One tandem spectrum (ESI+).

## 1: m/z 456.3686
[294.2827,2]
[285.2063,100] [C16H29O4+]
[284.2244,7]
[267.1954,24] [C16H27O3+]
[249.1870,2]
[247.2052,3]
[221.1534,9] [C14H21O2+]
[203.1444,4]
[191.1434,3]
[185.1330,3]
[173.1540,6] [C10H21O2+]
[161.0963,2]
[159.1170,3]
[155.1431,19] [C10H19O+]
[149.0958,2]
[137.1326,24] [C10H17+]
[131.0703,70] [C6H11O3+]
[121.1017,2]
[119.0863,3]
[113.0598,84] [C6H9O2+]
[111.1174,5] [C8H15+]
[107.0861,3]
[95.0856,28] [C7H11+]
[95.0492,18] [C6H7O+]
[85.0650,32] [C5H9O+]
[83.0858,3]
[81.0700,33] [C6H9+]
[79.0549,3]
Result: Best ion formula, uncertain: C26H50NO5+. (p = 0.80). RT = 703 s

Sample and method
Source given for the study: environmental samples
Mass spectrometer: Q Exactive
Preparation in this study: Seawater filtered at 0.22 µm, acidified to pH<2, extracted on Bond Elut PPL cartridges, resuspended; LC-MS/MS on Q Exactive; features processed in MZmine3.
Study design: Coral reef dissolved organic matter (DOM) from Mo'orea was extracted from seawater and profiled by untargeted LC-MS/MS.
Setting: coral reef, Mo'orea
Material: seawater DOM (PPL extract)
Method: Q Exactive LC-MS/MS, PPL extract
Project: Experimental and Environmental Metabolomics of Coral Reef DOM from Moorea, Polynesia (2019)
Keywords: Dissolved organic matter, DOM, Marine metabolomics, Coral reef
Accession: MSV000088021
